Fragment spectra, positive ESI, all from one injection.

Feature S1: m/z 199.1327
strong (>30%): 181.1222 [C11H17O2+ (loss of H2O)] 163.1116 [C11H15O+ (loss of 2 H2O)] 163.0754 153.1273 [C10H17O+ (loss of CH2O2)] 153.1022 145.1011 [C11H13+ (loss of 3 H2O)] 135.1167 [C10H15+ (loss of CH2O2 + H2O)] 135.0804 [C9H11O+ (loss of C2H8O2)] 121.1011 [C9H13+ (loss of C2H6O3)] 107.0855 [C8H11+ (loss of C3H8O3)] 93.0698 [C7H9+]
medium (5-30%): 199.1328 [C11H19O3+ (precursor)] 181.0858 154.1589 153.0907 [C9H13O2+ (loss of C2H6O)] 138.0549 135.0076 125.0961 [C8H13O+ (loss of C3H6O2)] 121.0647 [C8H9O+ (loss of C3H10O2)] 117.0697 [C9H9+ (loss of C2H10O3)] 107.0491 [C7H7O+ (loss of C4H12O2)] 95.0855 [C7H11+] 91.0541 [C7H7+] 85.0397 83.0492 [C5H7O+] 81.0700 [C6H9+] 79.0543 [C6H7+] 71.0494 [C4H7O+]
Ion formula C11H19O3+; adduct and structure open. tR 2.7 min.

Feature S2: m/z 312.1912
strong (>30%): 312.1909 [C15H26N3O4+ (precursor)] 171.0764 [C7H11N2O3+] 169.1336 [C9H17N2O+]
medium (5-30%): 252.1588 [C14H22NO3+ (loss of CH4N2O)] 251.1752 [C14H23N2O2+ (loss of CH3NO2)] 234.1489 [C14H20NO2+ (loss of CH6N2O2)] 206.1542 [C13H20NO+] 167.1179 [C9H15N2O+] 164.0374 153.0658 [C7H9N2O2+] 149.0962 [C10H13O+] 146.0813 [C6H12NO3+] 142.1227 [C8H16NO+] 134.0963 [C9H12N+] 130.0499 [C5H8NO3+] 125.0708 [C6H9N2O+] 122.0270 114.0660 [C4H8N3O+] 111.0553 [C5H7N2O+] 98.0601 [C5H8NO+]
weak (<5%): 269.1854 [C14H25N2O3+ (loss of HNCO)] 192.1385 181.0975 170.1371 148.0391 [C8H6NO2+] 144.0658 [C6H10NO3+] 126.0550 [C6H8NO2+] 84.0443
Best formula C15H25N3O4 as [M+H]+; not identified further. tR 2.7 min.

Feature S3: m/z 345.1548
strong (>30%): 169.1223 [C10H17O2+] 151.1118 [C10H15O+]
medium (5-30%): 217.0749 199.0643 168.1015 165.0914 [C10H13O2+] 144.0655 133.1008 [C10H13+] 123.1168 [C9H15+] 123.0804 [C8H11O+] 109.1012 [C8H13+] 109.0649 [C7H9O+] 107.0854 [C8H11+] 105.0697 [C8H9+] 95.0853 [C7H11+] 93.0699 [C7H9+] 88.0393 85.0285 [C4H5O2+] 81.0700 [C6H9+] 67.0545 [C5H7+]
weak (<5%): 243.0531 241.0869 [C15H13O3+] 163.0751 [C10H11O2+] 141.0180 [C6H5O4+] 137.0959 [C9H13O+] 135.0802 [C9H11O+] 122.0269 60.0812
C16H25O8+; most likely C16H24O8 as [M+H]+. No structure assigned. tR 2.7 min.

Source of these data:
Species: Homo sapiens
Mass spectrometer: Q Exactive
Method: C18 RP-UHPLC, positive mode, Q Exactive
Material: urine
Study: IIN - Seed Urine Data
